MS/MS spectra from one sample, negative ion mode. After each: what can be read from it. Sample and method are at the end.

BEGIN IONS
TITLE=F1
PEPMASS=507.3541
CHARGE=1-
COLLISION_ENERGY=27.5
55.0188 5 C3H3O-
57.0345 5 C3H5O-
59.0138 47 C2H3O2-
61.9883 3
71.0138 72 C3H3O2-
72.9931 3 C2HO3-
73.0295 20 C3H5O2-
83.0139 11 C4H3O2-
85.0295 32 C4H5O2-
87.0088 4 C3H3O3-
89.0245 21 C3H5O3-
95.0140 6 C5H3O2-
99.0089 9 C4H3O3-
101.0245 41 C4H5O3-
111.0090 3 C5H3O3-
113.0246 25 C5H5O3-
119.0350 6 C4H7O4-
123.0451 3
125.0244 3 C6H5O3-
143.0354 3 C6H7O4-
149.0462 4 C5H9O5-
149.0601 4 C9H9O2-
159.0301 6 C6H7O5-
161.0458 20 C6H9O5-
243.1241 4 C12H19O5-
293.0883 2
345.3005 8 C20H41O4-
507.3543 100 C26H51O9- (precursor)
END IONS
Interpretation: Likely formula C26H52O9 ([M-H]-, ion C26H51O9-). (p = 0.99).

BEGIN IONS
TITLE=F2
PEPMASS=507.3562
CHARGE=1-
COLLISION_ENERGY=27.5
55.0188 5 C3H3O-
57.0345 5 C3H5O-
59.0138 24 C2H3O2-
71.0138 50 C3H3O2-
73.0295 17 C3H5O2-
83.0139 9 C4H3O2-
85.0296 25 C4H5O2-
87.0089 3 C3H3O3-
89.0245 7 C3H5O3-
95.0140 5 C5H3O2-
99.0089 7 C4H3O3-
101.0245 41 C4H5O3-
111.0088 5 C5H3O3-
113.0246 20 C5H5O3-
136.0167 17 C7H4O3-•
137.0196 6
138.0202 3
151.0402 20 C8H7O3-
152.0435 11
153.0451 6
159.0302 6 C6H7O5-
161.0457 17 C6H9O5-
343.1550 9
344.1581 11
345.0620 4
345.1614 26
345.3009 15 C20H41O4-
507.3542 100 C26H51O9- (precursor)
END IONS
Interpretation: The ion is C26H51O9-. (p = 0.99).

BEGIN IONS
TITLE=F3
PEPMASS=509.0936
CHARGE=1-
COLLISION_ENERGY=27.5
59.0138 22 C2H3O2-
61.9882 6
71.0138 19 C3H3O2-
85.0295 6 C4H5O2-
89.0246 9 C3H5O3-
101.0245 9 C4H5O3-
107.0140 13
108.0219 20 C6H4O2-•
111.0089 5 C5H3O3-
113.0245 5 C5H5O3-
123.0089 16
123.0453 23 C7H7O2-
125.0245 94 C6H5O3-
136.0167 34 C7H4O3-•
137.0247 9 C7H5O3-
139.0040 5
151.0035 9
151.0401 26 C8H7O3-
161.0245 24 C9H5O3-
169.0143 100 C7H5O5-
177.0193 5 C9H5O4-
205.0143 29
206.0219 5
270.0533 17 C15H10O5-•
285.0770 12 C16H13O5-
313.0567 75 C13H13O9-
329.0669 26 C17H13O7-
465.1041 33 C21H21O12- loss of CO2
END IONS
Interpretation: Likely formula C22H22O14 ([M-H]-, ion C22H21O14-). (p = 0.98).

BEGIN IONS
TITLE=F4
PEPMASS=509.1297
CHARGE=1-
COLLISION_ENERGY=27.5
59.0138 14 C2H3O2-
61.9884 6
71.0139 10 C3H3O2-
85.0294 3 C4H5O2-
89.0245 6 C3H5O3-
96.9602 3
101.0245 5 C4H5O3-
109.0297 3 C6H5O2-
123.0454 4 C7H7O2-
125.0245 8 C6H5O3-
137.0245 3 C7H5O3-
151.0403 3 C8H7O3-
160.0406 7
161.0246 23 C9H5O3-
169.0144 5 C7H5O5-
177.0198 5 C9H5O4-
205.0144 27
206.0218 7 C10H6O5-•
214.0638 3 C13H10O3-•
224.0483 3 C14H8O3-•
252.0423 4 C15H8O4-•
253.0502 3 C15H9O4-
269.0457 4 C15H9O5-
270.0534 18 C15H10O5-•
285.0775 12 C16H13O5-
287.0570 3 C15H11O6-
329.0665 24 C17H13O7-
509.1301 100 C23H25O13- (precursor)
END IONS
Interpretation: The ion is C23H25O13-. (p = 0.99).

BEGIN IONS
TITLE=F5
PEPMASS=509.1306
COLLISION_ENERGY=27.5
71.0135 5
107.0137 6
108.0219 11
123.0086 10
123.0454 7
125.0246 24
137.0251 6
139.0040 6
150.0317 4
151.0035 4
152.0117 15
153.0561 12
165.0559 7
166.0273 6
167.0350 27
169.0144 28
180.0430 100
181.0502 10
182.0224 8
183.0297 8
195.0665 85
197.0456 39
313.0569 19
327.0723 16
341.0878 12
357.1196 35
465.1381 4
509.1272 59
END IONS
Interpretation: Unassigned.

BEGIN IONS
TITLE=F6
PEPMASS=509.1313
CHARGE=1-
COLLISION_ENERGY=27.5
59.0138 16 C2H3O2-
71.0139 11 C3H3O2-
85.0293 3 C4H5O2-
89.0244 4 C3H5O3-
93.0347 6 C6H5O-
101.0246 6 C4H5O3-
107.0140 9
113.0247 4 C5H5O3-
123.0090 12
123.0451 3 C7H7O2-
124.0168 5
125.0245 53 C6H5O3-
135.0452 6 C8H7O2-
137.0244 11 C7H5O3-
139.0040 4
139.0403 4 C7H7O3-
140.0112 3
151.0037 9
151.0397 3 C8H7O3-
168.0062 3
169.0143 56 C7H5O5-
195.0663 16 C10H11O4-
281.0668 7 C13H13O7-
313.0563 16 C13H13O9-
463.2178 5
491.1173 7
491.1823 3
509.1288 100 C23H25O13- (precursor)
END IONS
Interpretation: The ion is C23H25O13-. (p = 1.00).

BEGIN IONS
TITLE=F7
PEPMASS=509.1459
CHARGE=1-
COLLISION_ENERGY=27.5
159.0453 12 C10H7O2-
173.0606 2
175.0765 4
199.0764 3
201.0558 11 C12H9O3-
225.0564 2
243.0663 100 C14H11O4-
244.0695 5
END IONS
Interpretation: Likely formula C27H26O10 ([M-H]-, ion C27H25O10-). Class: Stilbenes. (p = 0.98).

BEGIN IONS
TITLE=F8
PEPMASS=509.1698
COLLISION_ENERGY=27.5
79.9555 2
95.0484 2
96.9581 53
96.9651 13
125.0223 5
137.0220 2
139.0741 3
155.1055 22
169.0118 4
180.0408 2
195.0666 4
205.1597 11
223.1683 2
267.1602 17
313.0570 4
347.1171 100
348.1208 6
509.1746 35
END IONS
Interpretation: Unassigned.

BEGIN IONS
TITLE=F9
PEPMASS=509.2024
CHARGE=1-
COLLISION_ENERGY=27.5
59.0130 16 C2H3O2-
71.0130 7 C3H3O2-
73.0286 3
85.0286 3
89.0245 4 C3H5O3-
101.0245 5 C4H5O3-
121.0500 3
122.0375 10
123.0440 3
135.0455 6 C8H7O2-
139.1130 16 C9H15O-
161.0600 4
165.0557 9 C9H9O3-
167.0345 4 C8H7O4-
179.0706 3
180.0791 11 C10H12O3-•
181.0875 4
181.1232 5 C11H17O2-
182.0573 3
183.1027 25 C10H15O3-
193.0873 5 C11H13O3-
225.1125 3
311.0779 7 C14H15O8-
317.1393 13 C18H21O5-
329.1394 7 C19H21O5-
347.1499 100 C19H23O6-
348.1537 6
491.2141 4
END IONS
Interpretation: Likely formula C25H34O11 ([M-H]-, ion C25H33O11-). (p = 0.99).

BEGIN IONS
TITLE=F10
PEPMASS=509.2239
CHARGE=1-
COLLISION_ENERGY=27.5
59.0138 35 C2H3O2-
71.0139 12 C3H3O2-
73.0294 4 C3H5O2-
85.0296 4 C4H5O2-
89.0245 7 C3H5O3-
101.0245 9 C4H5O3-
113.0248 4 C5H5O3-
119.0351 3 C4H7O4-
121.0505 6 C4H9O4-
122.0376 6
123.0454 4 C7H7O2-
125.0245 3 C6H5O3-
135.0452 5 C8H7O2-
139.1130 32 C9H15O-
165.0553 6 C9H9O3-
167.0351 3 C8H7O4-
180.0794 9 C10H12O3-•
181.0873 4 C10H13O3-
181.1238 8 C11H17O2-
183.1027 43 C10H15O3-
225.1135 8 C12H17O4-
311.0770 7
317.1393 11
329.1385 4
347.1499 69 C19H23O6-
348.1540 6
491.2132 7 C22H35O12- loss of H2O
509.2247 100 C22H37O13- (precursor)
END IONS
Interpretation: The ion is C22H37O13-. (p = 0.91).

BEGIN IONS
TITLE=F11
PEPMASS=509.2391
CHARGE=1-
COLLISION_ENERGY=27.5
59.0132 23 C2H3O2-
71.0132 15 C3H3O2-
85.0296 3
89.0245 20 C3H5O3-
101.0245 10 C4H5O3-
113.0246 8 C5H5O3-
119.0351 8 C4H7O4-
161.0459 3
179.0562 9 C6H11O6-
189.1287 7 C13H17O-
303.1970 7 C19H27O3-
329.1758 15 C20H25O4-
347.1864 100 C20H27O5-
348.1900 7
389.1971 7 C22H29O6-
509.2390 51 C26H37O10- (precursor)
END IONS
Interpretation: Likely formula C26H38O10 ([M-H]-, ion C26H37O10-). (p = 0.99).

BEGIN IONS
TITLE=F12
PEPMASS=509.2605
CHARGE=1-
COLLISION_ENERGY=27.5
59.0138 5 C2H3O2-
71.0138 11 C3H3O2-
73.0295 5 C3H5O2-
85.0295 5 C4H5O2-
87.0452 100 C4H7O2-
89.0245 3
99.0089 2
101.0245 6 C4H5O3-
113.0245 3
161.0457 2
377.2183 4 C18H33O8-
421.2077 3
509.2599 16 C23H41O12- (precursor)
END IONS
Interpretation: The ion is C23H41O12-. (p = 0.97).

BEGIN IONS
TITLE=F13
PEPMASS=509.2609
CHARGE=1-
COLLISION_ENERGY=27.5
59.0138 4 C2H3O2-
71.0139 7 C3H3O2-
73.0295 3
85.0296 3
87.0452 100 C4H7O2-
89.0245 3
101.0245 4
377.2185 2
421.2081 5 C19H33O10- loss of C4H8O2
509.2603 15 C23H41O12- (precursor)
END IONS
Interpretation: The ion is C23H41O12-. (p = 0.97).

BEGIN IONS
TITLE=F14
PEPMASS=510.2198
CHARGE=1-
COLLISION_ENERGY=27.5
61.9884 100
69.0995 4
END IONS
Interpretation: Level 4: C21H36NO13-.

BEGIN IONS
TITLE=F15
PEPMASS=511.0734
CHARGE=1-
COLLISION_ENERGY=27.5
65.0032 10 C4HO-
67.0188 4
68.9983 5 C3HO2-
71.0138 5 C3H3O2-
83.0138 13 C4H3O2-
107.0139 21
109.0295 8 C6H5O2-
123.0091 10
125.0246 86 C6H5O3-
137.0250 5 C7H5O3-
151.0039 60
153.0195 100 C7H5O4-
167.0352 6 C8H7O4-
168.0064 6
169.0144 89 C7H5O5-
177.0194 8 C9H5O4-
182.0227 5
197.0459 7 C9H9O5-
211.0251 13 C9H7O6-
275.0203 4
300.9977 8
301.1073 5
313.0565 51 C13H13O9-
439.0874 8 C19H19O12- loss of C2O3
465.0670 52 C20H17O13- loss of CH2O2
466.0617 4
467.0816 58
493.0629 21 C21H17O14- loss of H2O
END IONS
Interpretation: The ion is C21H19O15-. (p = 0.98).

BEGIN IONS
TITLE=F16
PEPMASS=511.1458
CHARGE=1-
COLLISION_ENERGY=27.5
59.0138 2
61.9883 2
80.9171 3
108.0218 2
123.0090 3
124.0167 4
125.0246 100 C6H5O3-
126.0278 2
137.0247 2
139.0401 4
153.0916 4
168.0070 5
169.0144 62 C7H5O5-
169.0503 3
287.0770 3
331.0652 3
423.1664 9 C21H27O9- loss of C2O4
467.1562 14 C22H27O11- loss of CO2
511.1414 13 C23H27O13- (precursor)
END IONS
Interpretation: Likely formula C23H28O13 ([M-H]-, ion C23H27O13-). (p = 0.97).

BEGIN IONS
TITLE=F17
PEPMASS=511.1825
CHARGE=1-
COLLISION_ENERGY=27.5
59.0137 4
61.9882 3
71.0138 4 C3H3O2-
111.0084 5 C5H3O3-
123.0087 3
123.0454 3
125.0247 9 C6H5O3-
135.0815 3
137.0245 5 C7H5O3-
139.0039 71
139.0397 2
140.0116 5
149.0245 3
150.0322 3
153.0193 5 C7H5O4-
153.0924 15 C9H13O2-
154.0273 67 C7H6O4-•
155.0350 5 C7H7O4-
165.0554 3
167.0350 10 C8H7O4-
167.1076 3
168.0063 3
169.0145 8 C7H5O5-
169.0507 100 C8H9O4-
170.0540 3
179.0710 3
487.1399 4
511.1857 21 C24H31O12- (precursor)
END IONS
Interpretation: The ion is C24H31O12-. (p = 0.98).

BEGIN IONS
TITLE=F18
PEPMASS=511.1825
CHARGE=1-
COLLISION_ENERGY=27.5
59.0138 21 C2H3O2-
61.9883 5
71.0138 13 C3H3O2-
85.0296 4 C4H5O2-
89.0246 13 C3H5O3-
101.0245 6 C4H5O3-
107.0141 5
113.0245 5 C5H5O3-
119.0352 7 C4H7O4-
123.0091 5
125.0246 30 C6H5O3-
137.0244 3
139.0037 3
167.0354 5 C8H7O4-
168.0067 15 C7H4O5-•
169.0143 38 C7H5O5-
179.0561 4 C6H11O6-
179.1084 9 C11H15O2-
211.0249 62 C9H7O6-
243.0665 7 C14H11O4-
244.0698 5
245.0728 4
271.0461 100 C11H11O8-
272.0491 4
331.0667 16 C13H15O10-
349.2028 5 C20H29O5-
359.1708 5 C17H27O8-
511.1806 38 C24H31O12- (precursor)
END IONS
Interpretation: Likely formula C24H32O12 ([M-H]-, ion C24H31O12-). (p = 0.96).

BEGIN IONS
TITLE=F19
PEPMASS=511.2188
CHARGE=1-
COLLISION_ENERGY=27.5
59.0138 4 C2H3O2-
61.9882 1
67.0189 1 C4H3O-
69.0478 3
71.0138 4 C3H3O2-
79.0188 1 C5H3O-
83.0139 1 C4H3O2-
85.0296 2 C4H5O2-
87.0089 1 C3H3O3-
95.0139 3 C5H3O2-
101.0244 3 C4H5O3-
107.0139 4
111.0087 3 C5H3O3-
113.0246 1 C5H5O3-
123.0090 18
124.0166 2
125.0246 17 C6H5O3-
127.0040 1 C5H3O4-
136.9879 2
139.0040 6
140.0118 5 C6H4O4-•
141.0196 2 C6H5O4-
151.0038 12
153.0194 1 C7H5O4-
168.0066 4 C7H4O5-•
169.0144 19 C7H5O5-
183.0301 2 C8H7O5-
511.2188 100 C25H35O11- (precursor)
END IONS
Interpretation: Likely formula C25H36O11 ([M-H]-, ion C25H35O11-). (p = 0.99).

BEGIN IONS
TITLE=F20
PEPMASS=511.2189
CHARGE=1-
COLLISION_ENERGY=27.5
59.0139 4 C2H3O2-
61.9883 3
71.0139 3 C3H3O2-
85.0296 1 C4H5O2-
89.0249 1 C3H5O3-
95.0139 2 C5H3O2-
101.0242 2 C4H5O3-
107.0140 3
111.0089 2 C5H3O3-
113.0247 1 C5H5O3-
121.0293 1 C7H5O2-
123.0089 15
123.0452 3 C7H7O2-
124.0165 1
125.0246 16 C6H5O3-
136.9881 1
139.0037 6
140.0118 4 C6H4O4-•
141.0194 2 C6H5O4-
151.0038 11
168.0067 4 C7H4O5-•
169.0144 18 C7H5O5-
270.0531 2 C15H10O5-•
298.0485 9
299.0544 1
313.0724 11
475.1270 1
511.2187 100 C25H35O11- (precursor)
END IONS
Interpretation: The ion is C25H35O11-. (p = 0.99).

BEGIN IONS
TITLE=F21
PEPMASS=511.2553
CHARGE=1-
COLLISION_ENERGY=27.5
59.0137 7 C2H3O2-
61.9884 3
71.0138 5 C3H3O2-
85.0296 2
89.0246 5 C3H5O3-
96.9605 2
101.0247 4
125.0246 9 C6H5O3-
169.0145 5 C7H5O5-
219.1398 2
287.2023 8 C19H27O2-
305.2122 3
331.1918 49 C20H27O4-
332.1957 4
349.2021 100 C20H29O5-
350.2076 7
363.2195 4
391.2129 27 C22H31O6-
392.2183 2
421.2203 3
451.2345 10 C24H35O8- loss of C2H4O2
511.2507 10 C26H39O10- (precursor)
END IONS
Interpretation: The ion is C26H39O10-. Class: Prenol lipids. (p = 1.00).

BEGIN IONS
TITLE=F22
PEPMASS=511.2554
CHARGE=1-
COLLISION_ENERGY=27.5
59.0139 28 C2H3O2-
61.9882 2
71.0139 19 C3H3O2-
83.0140 3
85.0296 4
89.0245 25 C3H5O3-
101.0245 11 C4H5O3-
113.0247 10 C5H5O3-
119.0350 11 C4H7O4-
123.0456 4 C7H7O2-
125.0244 6 C6H5O3-
139.0040 20
151.0043 2
154.0273 26 C7H6O4-•
161.0460 3
167.0351 10 C8H7O4-
169.0148 2
169.0507 18 C8H9O4-
179.0563 11 C6H11O6-
191.0358 3
287.2014 3
301.0003 8
305.2122 8 C19H29O3-
331.1912 17 C20H27O4-
349.2020 100 C20H29O5-
350.2072 7
391.2132 6 C22H31O6-
511.2555 62 C26H39O10- (precursor)
END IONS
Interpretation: Likely formula C26H40O10 ([M-H]-, ion C26H39O10-). (p = 0.95).

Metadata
Organism listed for the study: Callistemon rigidus
Acquired on: Q Exactive
Data set: Reference metabolome of Callistemon rigidus, several tissues, redundant spectra removed
